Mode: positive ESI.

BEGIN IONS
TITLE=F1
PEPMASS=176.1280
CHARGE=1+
75.0446 2 C3H7O2+
84.9602 2
85.0289 36 C4H5O2+ (loss of C4H13NO)
117.0547 33 C5H9O3+ (loss of C3H9N)
134.8866 1
176.1280 100 C8H18NO3+ precursor
END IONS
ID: Ion formula C8H18NO3+; adduct and structure open. Retention time: 44 s.
Ranked candidates for C8H18NO3 [M]+: [(2R)-2-hydroxy-4-methoxy-4-oxobutyl]-trimethylazanium, COC(=O)CC(O)C[N+](C)(C)C 0.10; (3-carboxy-2-methoxypropyl)-trimethylazanium, COC(CC(=O)O)C[N+](C)(C)C 0.03; not listed 0.87

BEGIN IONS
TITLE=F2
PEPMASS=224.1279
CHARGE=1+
95.0495 11 C6H7O+
97.9691 6
113.9638 31
114.9482 6
119.0493 35 C8H7O+
123.0441 69 C7H7O2+
137.9640 15
141.9585 31
147.0438 47 C9H7O2+ (loss of C3H11NO)
155.9746 25
156.9824 10
159.9457 6
159.9686 8
165.0544 100 C9H9O3+ (loss of C3H9N)
175.0012 7
177.9559 14
200.9722 17
224.1279 84 C12H18NO3+ precursor
END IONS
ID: Ion formula C12H18NO3+; adduct and structure open. Retention time: 56 s.

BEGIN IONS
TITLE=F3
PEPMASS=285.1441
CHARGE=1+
80.9482 4
90.9768 1
138.0545 1 C7H8NO2+
159.0087 1
195.1126 3 C10H15N2O2+ (loss of C3H6O3)
197.0918 45 C9H13N2O3+ (loss of C4H8O2)
225.1238 1
226.1311 18 C11H18N2O3+•
239.1005 2
241.0818 22 C10H13N2O5+ (loss of C3H8)
243.9772 1
270.1205 19 C12H18N2O5+•
285.1441 100 C13H21N2O5+ precursor
END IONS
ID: Neutral formula C13H20N2O5 ([M+H]+); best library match Palythene, SMILES CC=CNC1=C(OC)C(=NCC(=O)O)CC(O)(CO)C1. Alternative with the same formula: CCC=NC1=C(OC)C(=NCC(=O)O)CC(O)(CO)C1. Belongs to Carboxylic acids and derivatives. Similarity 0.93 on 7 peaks. Retention time: 58 s.

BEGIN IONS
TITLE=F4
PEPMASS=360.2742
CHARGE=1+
83.0863 2
85.0289 100 C4H5O2+
144.1018 3
163.1482 8 C12H19+
181.1590 6 C12H21O+
283.1903 15 C16H27O4+ (loss of C3H11NO)
309.8872 3
309.9185 2
360.2746 63 C19H38NO5+ precursor
END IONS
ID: CAR 12:0;O, C19H37NO5, [M+H]+; acylcarnitine by its class-specific fragments. Retention time: 218 s.

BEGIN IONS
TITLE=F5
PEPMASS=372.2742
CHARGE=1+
81.0704 32 C6H9+
85.0289 100 C4H5O2+
95.0859 45 C7H11+
109.1015 14 C8H13+
119.0858 3
133.1013 4 C10H13+
144.1018 5 C7H14NO2+
147.1166 2
149.1327 6 C11H17+
151.1479 23 C11H19+
171.0646 2
175.1483 15 C13H19+
193.1591 10 C13H21O+
295.1901 6 C17H27O4+ (loss of C3H11NO)
309.8816 3
372.2741 98 C20H38NO5+ precursor
END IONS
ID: Level 3: CAR 13:1;O | C20H37NO5 | [M+H]+. Retention time: 218 s.

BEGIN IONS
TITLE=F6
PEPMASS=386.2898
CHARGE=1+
81.0703 7 C6H9+
85.0289 64 C4H5O2+
90.9770 3
95.0860 27 C7H11+
97.0651 4 C6H9O+
107.0854 3 C8H11+
109.1013 16 C8H13+
119.0853 4 C9H11+
123.1171 7 C9H15+
133.1014 4 C10H13+
144.1017 5 C7H14NO2+
147.1168 4 C11H15+
163.1477 6 C12H19+
165.1639 16 C12H21+
189.1634 12 C14H21+
207.1743 30 C14H23O+
309.8638 4
386.2896 100 C21H40NO5+ precursor
END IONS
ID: Lipid: CAR 14:1;O (C21H39NO5, [M+H]+). Retention time: 226 s.

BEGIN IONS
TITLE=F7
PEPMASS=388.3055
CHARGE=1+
85.0290 100 C4H5O2+
121.1015 2
135.1169 2
144.1019 3
191.1796 4
209.1905 5 C14H25O+
311.2212 12 C18H31O4+ (loss of C3H11NO)
388.3055 71 C21H42NO5+ precursor
END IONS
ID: CAR 14:0;O, C21H41NO5, [M+H]+; acylcarnitine by its class-specific fragments. Retention time: 237 s.

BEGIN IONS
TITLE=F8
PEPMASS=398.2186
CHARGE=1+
79.0548 3
91.0548 3
129.0708 3
136.0617 100 C5H6N5+
148.0615 4 C6H6N5+
174.0777 3
309.8770 4
362.1974 4 C21H24N5O+ (loss of 2 H2O)
368.2090 3
380.2086 21 C21H26N5O2+ (loss of H2O)
398.2183 52 C21H28N5O3+ precursor
END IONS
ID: Best formula C21H27N5O3 as [M+H]+; not identified further. Retention time: 238 s.

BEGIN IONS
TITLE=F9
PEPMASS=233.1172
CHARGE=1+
79.0549 16 C6H7+
91.0549 24 C7H7+
93.0703 17 C7H9+
115.0544 16 C9H7+
117.0702 19 C9H9+
119.0856 13 C9H11+
121.1014 17 C9H13+
129.0699 68 C10H9+
131.0856 15 C10H11+
141.0701 13 C11H9+ (loss of C3H8O3)
142.0777 48 C11H10+•
145.1013 14 C11H13+ (loss of C3H4O3)
147.1167 12 C11H15+ (loss of C3H2O3)
157.1010 100 C12H13+ (loss of C2H4O3)
159.0805 12 C11H11O+ (loss of C3H6O2)
174.1035 54 C12H14O+•
175.1122 17 C12H15O+ (loss of C2H2O2)
233.1170 35 C14H17O3+ precursor
END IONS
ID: Ion formula C14H17O3+; adduct and structure open. Retention time: 257 s.

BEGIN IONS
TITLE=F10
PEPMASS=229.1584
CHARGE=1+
79.0549 9 C6H7+
81.0704 10 C6H9+
91.0546 18 C7H7+
105.0701 14 C8H9+
117.0700 14 C9H9+
119.0856 11 C9H11+
129.0699 13 C10H9+
131.0855 18 C10H11+ (loss of C6H10O)
141.0698 8 C11H9+ (loss of C5H12O)
143.0853 14 C11H11+ (loss of C5H10O)
145.1010 12 C11H13+ (loss of C5H8O)
155.0854 9 C12H11+ (loss of C4H10O)
159.1166 10 C12H15+ (loss of C4H6O)
169.1009 12 C13H13+ (loss of C3H8O)
183.1171 7
185.1324 32 C14H17+ (loss of C2H4O)
211.1478 28 C16H19+ (loss of H2O)
229.1585 100 C16H21O+ precursor
END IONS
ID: Level 3: related to the [M+H-H2O]+ ion of parthenolide, C=C1C(=O)OC2C1CCC(C)=CCCC1(C)OC21, with +CH2 -O (-1.9793 Da). (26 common, 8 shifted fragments) That gives C16H21O+. The link is tentative. Retention time: 260 s.

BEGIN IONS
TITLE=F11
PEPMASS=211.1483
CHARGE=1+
79.0546 5 C6H7+
81.0703 5 C6H9+
91.0547 7 C7H7+
105.0701 6 C8H9+
119.0857 4 C9H11+ (loss of C7H8)
129.0698 14 C10H9+ (loss of C6H10)
131.0852 9 C10H11+ (loss of C6H8)
133.1013 5 C10H13+ (loss of C6H6)
141.0697 7 C11H9+ (loss of C5H10)
143.0853 4 C11H11+ (loss of C5H8)
149.0961 4
151.1118 11
155.0851 12 C12H11+ (loss of C4H8)
157.1010 5 C12H13+ (loss of C4H6)
169.1010 23 C13H13+ (loss of C3H6)
175.1120 4
183.1167 9 C14H15+ (loss of C2H4)
211.1478 100 C16H19+ precursor
END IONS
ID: Ion formula C16H19+; adduct and structure open. Retention time: 261 s.

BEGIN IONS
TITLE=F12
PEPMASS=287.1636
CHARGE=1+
81.0704 9 C6H9+
91.0546 14 C7H7+
105.0702 11 C8H9+
117.0700 11 C9H9+
128.0621 9
129.0699 26 C10H9+
131.0856 19 C10H11+
141.0697 35 C11H9+
143.0854 27 C11H11+
154.0776 9
155.0854 44 C12H11+
157.1009 14 C12H13+
169.1010 50 C13H13+
181.1009 9 C14H13+
183.1167 21 C14H15+
211.1478 100 C16H19+ (loss of C2H4O3)
229.1585 11 C16H21O+ (loss of C2H2O2)
287.1635 55 C18H23O3+ precursor
END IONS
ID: Ion formula C18H23O3+; adduct and structure open. Retention time: 263 s.

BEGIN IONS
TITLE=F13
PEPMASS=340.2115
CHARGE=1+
79.0548 59 C6H7+
81.0704 50 C6H9+
91.0547 100 C7H7+
93.0704 40 C7H9+
95.0859 23 C7H11+
105.0702 65 C8H9+
117.0701 76 C9H9+
119.0857 39 C9H11+
128.0621 37 C10H8+•
129.0699 91 C10H9+
131.0856 71 C10H11+
141.0698 58 C11H9+
143.0855 86 C11H11+
145.1011 38 C11H13+
155.0855 51 C12H11+
157.1012 33 C12H13+
169.1011 52 C13H13+
211.1477 22 C16H19+
END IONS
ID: C18H30NO5+; most likely C18H26O5 as [M+NH4]+. No structure assigned. Retention time: 264 s.

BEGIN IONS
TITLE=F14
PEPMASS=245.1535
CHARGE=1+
79.0546 19 C6H7+
81.0704 10 C6H9+
91.0546 41 C7H7+
93.0703 21 C7H9+
105.0701 28 C8H9+
107.0860 9 C8H11+
117.0700 24 C9H9+
119.0854 18 C9H11+
129.0699 24 C10H9+
131.0857 16 C10H11+
133.0645 10 C9H9O+
143.0854 11 C11H11+
145.1013 17 C11H13+
147.0807 11 C10H11O+ (loss of C6H10O)
157.1011 13 C12H13+ (loss of C4H8O2)
214.1351 40 C15H18O+•
227.1432 9 C16H19O+ (loss of H2O)
245.1537 100 C16H21O2+ precursor
END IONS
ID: Ion formula C16H21O2+; adduct and structure open. Retention time: 275 s.

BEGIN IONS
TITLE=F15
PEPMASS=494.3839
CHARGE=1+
79.0548 10 C6H7+
81.0704 19 C6H9+
83.0861 2
85.0289 73 C4H5O2+
91.0547 6 C7H7+
93.0702 16 C7H9+
95.0860 18 C7H11+
105.0702 4 C8H9+
107.0858 12 C8H11+
109.1017 6 C8H13+
121.1013 18 C9H13+
135.1170 8 C10H15+
144.1018 4 C7H14NO2+
145.1008 2
149.1331 2
309.8833 2
417.2995 3
494.3837 100 C29H52NO5+ precursor
END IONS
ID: Level 3: CAR 22:3;O | C29H51NO5 | [M+H]+. Retention time: 288 s.

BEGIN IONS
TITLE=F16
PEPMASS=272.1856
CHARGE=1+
95.0860 2
109.1014 11 C8H13+
125.0963 3
137.0958 3
139.0753 8 C8H11O2+
149.1325 7 C11H17+
151.1479 8 C11H19+
167.1428 5 C11H19O+
191.1426 2
193.1588 3
195.1378 100 C12H19O2+ (loss of C2H7NO2)
254.2111 5
255.1587 52 C14H23O4+ (loss of NH3)
END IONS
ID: Ion formula C14H26NO4+; adduct and structure open. Retention time: 289 s.

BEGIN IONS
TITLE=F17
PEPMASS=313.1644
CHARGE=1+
83.0861 100 C6H11+
85.0657 12 C5H9O+
91.0549 6 C7H7+
93.0703 19 C7H9+
95.0496 7 C6H7O+
99.0449 7 C5H7O2+
103.0394 40 C4H7O3+
111.0808 14 C7H11O+
113.0603 10 C6H9O2+
137.0603 6 C8H9O2+
143.0702 18 C7H11O3+
163.0762 7 C10H11O2+
165.0553 4
171.0659 10 C8H11O4+
177.1279 4
203.0914 22 C9H15O5+
205.1230 9 C13H17O2+
295.1535 27 C16H23O5+ (loss of H2O)
END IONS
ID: Ion formula C16H25O6+; adduct and structure open. Retention time: 299 s.

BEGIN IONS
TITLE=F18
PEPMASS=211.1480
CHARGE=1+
79.0547 6 C6H7+
81.0700 5 C6H9+
87.9562 6
91.0546 10 C7H7+
105.0703 7 C8H9+
117.0702 5 C9H9+ (loss of C7H10)
128.0621 9 C10H8+•
129.0699 23 C10H9+ (loss of C6H10)
131.0854 9 C10H11+ (loss of C6H8)
141.0697 20 C11H9+ (loss of C5H10)
143.0854 11 C11H11+ (loss of C5H8)
154.0772 5 C12H10+•
155.0855 25 C12H11+ (loss of C4H8)
157.1006 6 C12H13+ (loss of C4H6)
167.0851 6 C13H11+ (loss of C3H8)
169.1008 30 C13H13+ (loss of C3H6)
183.1165 10 C14H15+ (loss of C2H4)
211.1476 100 C16H19+ precursor
END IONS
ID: Ion formula C16H19+; adduct and structure open. Retention time: 302 s.

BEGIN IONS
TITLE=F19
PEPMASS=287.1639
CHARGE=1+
79.0548 10 C6H7+
91.0546 14 C7H7+
105.0703 10 C8H9+
117.0701 13 C9H9+
128.0619 13 C10H8+•
129.0699 34 C10H9+
131.0855 22 C10H11+
141.0697 43 C11H9+
143.0854 29 C11H11+
154.0775 17 C12H10+•
155.0854 61 C12H11+
157.1011 15 C12H13+
167.0855 15 C13H11+
169.1010 68 C13H13+
181.1010 12 C14H13+
183.1167 23 C14H15+
211.1479 100 C16H19+ (loss of C2H4O3)
287.1638 39 C18H23O3+ precursor
END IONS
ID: Ion formula C18H23O3+; adduct and structure open. Retention time: 305 s.

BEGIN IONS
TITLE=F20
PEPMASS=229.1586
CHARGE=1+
79.0549 10 C6H7+
81.0703 14 C6H9+
91.0548 22 C7H7+
95.0859 10 C7H11+
105.0700 16 C8H9+
117.0701 21 C9H9+
119.0858 10 C9H11+
129.0697 19 C10H9+
131.0855 23 C10H11+ (loss of C6H10O)
141.0697 11 C11H9+ (loss of C5H12O)
143.0856 15 C11H11+ (loss of C5H10O)
145.1012 13 C11H13+ (loss of C5H8O)
155.0852 15 C12H11+ (loss of C4H10O)
169.1010 18 C13H13+ (loss of C3H8O)
183.1170 9 C14H15+ (loss of C2H6O)
201.1630 9
211.1474 24 C16H19+ (loss of H2O)
229.1585 100 C16H21O+ precursor
END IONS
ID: Ion formula C16H21O+; adduct and structure open. Retention time: 307 s.

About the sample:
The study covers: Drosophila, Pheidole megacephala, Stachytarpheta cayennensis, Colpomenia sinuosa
Instrument: Q Exactive
Sample metadata: latitude and longitude as deposited: 21.64 N, 158.07 W; method: C18 reverse phase, positive mode, Q Exactive; extract: methanol-water (4:1); material: insect
Study: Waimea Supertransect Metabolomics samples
